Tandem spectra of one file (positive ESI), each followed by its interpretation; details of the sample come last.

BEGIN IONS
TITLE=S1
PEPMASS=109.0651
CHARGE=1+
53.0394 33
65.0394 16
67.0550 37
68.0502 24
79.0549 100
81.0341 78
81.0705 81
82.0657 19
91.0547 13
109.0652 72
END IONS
Likely formula C7H8O ([M+H]+, ion C7H9O+). (p = 0.94). Energy setting: 27.5.
Fragment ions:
  53.0394 = C4H5+
  65.0394 = C5H5+
  67.0550 = C5H7+
  79.0549 = C6H7+
  81.0341 = C5H5O+
  81.0705 = C6H9+
  91.0547 = C7H7+
  109.0652 = C7H9O+ (precursor)
Ranked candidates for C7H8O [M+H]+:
  2-Allylfuran, C=CCc1ccco1, p=0.06
  3-prop-2-enylfuran, C=CCc1ccoc1, p=0.04
  none of these, p=0.90

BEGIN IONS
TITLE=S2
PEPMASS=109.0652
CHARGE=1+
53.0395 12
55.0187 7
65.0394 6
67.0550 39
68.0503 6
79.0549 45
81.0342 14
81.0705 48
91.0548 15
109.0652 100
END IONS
Likely formula C7H8O ([M+H]+, ion C7H9O+). (p = 0.96). Energy setting: 27.5.
Fragment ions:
  53.0395 = C4H5+
  55.0187 = C3H3O+
  65.0394 = C5H5+
  67.0550 = C5H7+
  79.0549 = C6H7+
  81.0342 = C5H5O+
  81.0705 = C6H9+
  91.0548 = C7H7+
  109.0652 = C7H9O+ (precursor)

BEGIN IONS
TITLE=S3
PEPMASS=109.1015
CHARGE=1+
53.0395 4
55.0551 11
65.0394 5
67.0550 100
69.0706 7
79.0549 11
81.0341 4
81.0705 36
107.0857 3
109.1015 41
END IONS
Composition C8H13+; not identified further. (p = 1.00). Energy setting: 27.5.
Fragment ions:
  53.0395 = C4H5+
  55.0551 = C4H7+
  65.0394 = C5H5+
  67.0550 = C5H7+
  69.0706 = C5H9+
  79.0549 = C6H7+
  81.0705 = C6H9+
  109.1015 = C8H13+ (precursor)

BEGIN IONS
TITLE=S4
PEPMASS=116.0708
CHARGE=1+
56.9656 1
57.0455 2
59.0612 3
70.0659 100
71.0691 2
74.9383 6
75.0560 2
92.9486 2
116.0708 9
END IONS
Proline, O=C(O)C1CCCN1; C5H9NO2, [M+H]+. No standard was run. (p = 0.95). Energy setting: 27.5.
Fragment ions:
  70.0659 = C4H8N+ pyrrolinium (proline/pyrrolidine immonium)
  116.0708 = C5H10NO2+ (precursor)
Ranked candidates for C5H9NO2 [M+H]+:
  Proline, O=C(O)C1CCCN1, p=0.95
  none of these, p=0.05

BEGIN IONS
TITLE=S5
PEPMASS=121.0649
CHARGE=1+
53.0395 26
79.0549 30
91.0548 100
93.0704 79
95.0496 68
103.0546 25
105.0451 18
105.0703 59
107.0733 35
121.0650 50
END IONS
Composition C8H9O+; not identified further. (p = 1.00). Energy setting: 27.5.
Fragment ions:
  53.0395 = C4H5+
  79.0549 = C6H7+
  91.0548 = C7H7+
  93.0704 = C7H9+
  95.0496 = C6H7O+
  103.0546 = C8H7+
  121.0650 = C8H9O+ (precursor)

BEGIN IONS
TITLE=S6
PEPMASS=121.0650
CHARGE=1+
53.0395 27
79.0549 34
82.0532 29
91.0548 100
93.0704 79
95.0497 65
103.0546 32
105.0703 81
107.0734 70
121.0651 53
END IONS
Composition C8H9O+; not identified further. (p = 1.00). Energy setting: 27.5.
Fragment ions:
  53.0395 = C4H5+
  79.0549 = C6H7+
  91.0548 = C7H7+
  93.0704 = C7H9+
  95.0497 = C6H7O+
  103.0546 = C8H7+
  121.0651 = C8H9O+ (precursor)

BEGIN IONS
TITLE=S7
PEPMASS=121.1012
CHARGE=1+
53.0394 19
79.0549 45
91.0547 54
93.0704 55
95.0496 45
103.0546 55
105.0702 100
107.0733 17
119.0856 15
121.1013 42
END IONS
Composition C9H13+; not identified further. (p = 0.96). Energy setting: 27.5.
Fragment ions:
  53.0394 = C4H5+
  79.0549 = C6H7+
  91.0547 = C7H7+
  93.0704 = C7H9+
  105.0702 = C8H9+
  121.1013 = C9H13+ (precursor)

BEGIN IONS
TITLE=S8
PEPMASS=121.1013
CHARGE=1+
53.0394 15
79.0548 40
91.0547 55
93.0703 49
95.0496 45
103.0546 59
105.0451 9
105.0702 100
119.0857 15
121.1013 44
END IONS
Composition C9H13+; not identified further. (p = 0.99). Energy setting: 27.5.
Fragment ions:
  53.0394 = C4H5+
  79.0548 = C6H7+
  91.0547 = C7H7+
  93.0703 = C7H9+
  105.0702 = C8H9+
  121.1013 = C9H13+ (precursor)

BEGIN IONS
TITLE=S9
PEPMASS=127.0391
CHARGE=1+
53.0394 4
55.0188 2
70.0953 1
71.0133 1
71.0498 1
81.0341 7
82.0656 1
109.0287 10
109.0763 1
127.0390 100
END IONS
Composition C6H7O3+; not identified further. (p = 1.00). Energy setting: 27.5.
Fragment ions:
  53.0394 = C4H5+
  55.0188 = C3H3O+
  71.0133 = C3H3O2+
  71.0498 = C4H7O+
  81.0341 = C5H5O+
  109.0287 = C6H5O2+
  127.0390 = C6H7O3+ (precursor)

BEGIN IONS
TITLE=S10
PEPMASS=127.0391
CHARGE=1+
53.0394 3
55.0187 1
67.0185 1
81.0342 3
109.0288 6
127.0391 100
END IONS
Composition C6H7O3+; not identified further. (p = 1.00). Energy setting: 27.5.
Fragment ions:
  53.0394 = C4H5+
  55.0187 = C3H3O+
  67.0185 = C4H3O+
  81.0342 = C5H5O+
  109.0288 = C6H5O2+
  127.0391 = C6H7O3+ (precursor)

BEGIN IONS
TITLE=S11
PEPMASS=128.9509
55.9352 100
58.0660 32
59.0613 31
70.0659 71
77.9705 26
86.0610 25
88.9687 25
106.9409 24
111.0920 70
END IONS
Unassigned. Energy setting: 27.5.

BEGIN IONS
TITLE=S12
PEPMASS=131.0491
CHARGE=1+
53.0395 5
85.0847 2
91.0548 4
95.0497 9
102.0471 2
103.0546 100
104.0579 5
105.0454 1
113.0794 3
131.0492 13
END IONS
Composition C9H7O+; not identified further. (p = 1.00). Energy setting: 27.5.
Fragment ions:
  103.0546 = C8H7+
  131.0492 = C9H7O+ (precursor)
Ranked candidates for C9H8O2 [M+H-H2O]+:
  Cinnamic acid, O=C(O)C=Cc1ccccc1, p=0.30
  none of these, p=0.70

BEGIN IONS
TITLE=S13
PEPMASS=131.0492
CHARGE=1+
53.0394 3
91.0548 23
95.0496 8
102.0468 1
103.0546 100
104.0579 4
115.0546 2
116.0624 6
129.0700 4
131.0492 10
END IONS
Composition C9H7O+; not identified further. (p = 1.00). Energy setting: 27.5.
Fragment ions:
  103.0546 = C8H7+
  131.0492 = C9H7O+ (precursor)
Ranked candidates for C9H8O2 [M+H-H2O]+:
  Cinnamic acid, O=C(O)C=Cc1ccccc1, p=0.30
  none of these, p=0.70

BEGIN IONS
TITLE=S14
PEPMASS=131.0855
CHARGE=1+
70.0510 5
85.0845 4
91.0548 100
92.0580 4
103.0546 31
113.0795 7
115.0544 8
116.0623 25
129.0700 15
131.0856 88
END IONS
Composition C10H11+; not identified further. Likely class: Benzene and substituted derivatives. (p = 1.00). Energy setting: 27.5.
Fragment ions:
  91.0548 = C7H7+
  103.0546 = C8H7+
  115.0544 = C9H7+
  116.0623 = C9H8+•
  131.0856 = C10H11+ (precursor)

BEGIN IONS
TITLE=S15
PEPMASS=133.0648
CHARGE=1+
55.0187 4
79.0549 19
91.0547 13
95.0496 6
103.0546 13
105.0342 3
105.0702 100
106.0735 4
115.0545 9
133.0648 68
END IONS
Composition C9H9O+; not identified further. (p = 1.00). Energy setting: 27.5.
Fragment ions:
  55.0187 = C3H3O+
  79.0549 = C6H7+
  91.0547 = C7H7+
  95.0496 = C6H7O+
  103.0546 = C8H7+
  105.0702 = C8H9+
  115.0545 = C9H7+
  133.0648 = C9H9O+ (precursor)

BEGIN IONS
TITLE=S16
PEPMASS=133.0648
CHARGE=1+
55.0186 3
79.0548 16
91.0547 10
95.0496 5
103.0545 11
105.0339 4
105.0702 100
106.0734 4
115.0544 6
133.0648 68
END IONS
Composition C9H9O+; not identified further. (p = 1.00). Energy setting: 27.5.
Fragment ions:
  79.0548 = C6H7+
  91.0547 = C7H7+
  95.0496 = C6H7O+
  103.0545 = C8H7+
  105.0702 = C8H9+
  115.0544 = C9H7+
  133.0648 = C9H9O+ (precursor)

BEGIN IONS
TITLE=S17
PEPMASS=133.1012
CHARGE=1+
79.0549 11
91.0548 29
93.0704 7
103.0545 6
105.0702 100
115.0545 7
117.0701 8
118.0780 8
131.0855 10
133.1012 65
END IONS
Composition C10H13+; not identified further. (p = 1.00). Energy setting: 27.5.
Fragment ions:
  79.0549 = C6H7+
  91.0548 = C7H7+
  93.0704 = C7H9+
  103.0545 = C8H7+
  105.0702 = C8H9+
  117.0701 = C9H9+
  133.1012 = C10H13+ (precursor)

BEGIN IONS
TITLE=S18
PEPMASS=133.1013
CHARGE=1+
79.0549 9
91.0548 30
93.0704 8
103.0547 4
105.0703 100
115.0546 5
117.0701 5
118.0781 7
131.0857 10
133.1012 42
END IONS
Composition C10H13+; not identified further. Likely class: Benzene and substituted derivatives. (p = 1.00). Energy setting: 27.5.
Fragment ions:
  79.0549 = C6H7+
  91.0548 = C7H7+
  93.0704 = C7H9+
  103.0547 = C8H7+
  105.0703 = C8H9+
  117.0701 = C9H9+
  133.1012 = C10H13+ (precursor)

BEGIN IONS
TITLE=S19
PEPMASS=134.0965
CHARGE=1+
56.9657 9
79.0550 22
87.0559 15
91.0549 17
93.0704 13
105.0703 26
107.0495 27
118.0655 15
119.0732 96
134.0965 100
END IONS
Composition C9H12N+; not identified further. (p = 1.00). Energy setting: 27.5.
Fragment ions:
  79.0550 = C6H7+
  91.0549 = C7H7+
  93.0704 = C7H9+
  105.0703 = C8H9+
  118.0655 = C8H8N+
  119.0732 = C8H9N+•
  134.0965 = C9H12N+ (precursor)
Ranked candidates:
  Halostachine, CNCC(O)c1ccccc1 as [M+H-H2O]+, p=0.08
  2-methyl-1H-azonine, Cc1ccccccc[nH]1 as [M+H]+, p=0.06
  3-methyl-1H-azonine, Cc1cccccc[nH]c1 as [M+H]+, p=0.04
  none of these, p=0.82

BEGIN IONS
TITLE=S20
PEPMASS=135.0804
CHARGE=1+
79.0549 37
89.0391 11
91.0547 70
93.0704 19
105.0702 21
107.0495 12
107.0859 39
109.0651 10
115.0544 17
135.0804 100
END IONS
Composition C9H11O+; not identified further. (p = 1.00). Energy setting: 27.5.
Fragment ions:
  79.0549 = C6H7+
  89.0391 = C7H5+
  91.0547 = C7H7+
  93.0704 = C7H9+
  105.0702 = C8H9+
  107.0495 = C7H7O+
  107.0859 = C8H11+
  109.0651 = C7H9O+
  135.0804 = C9H11O+ (precursor)

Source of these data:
Species named by the depositors: Cheniella glauca
MS platform: Q Exactive
Dataset: Reference metabolome of Cheniella glauca, several tissues, redundant spectra removed
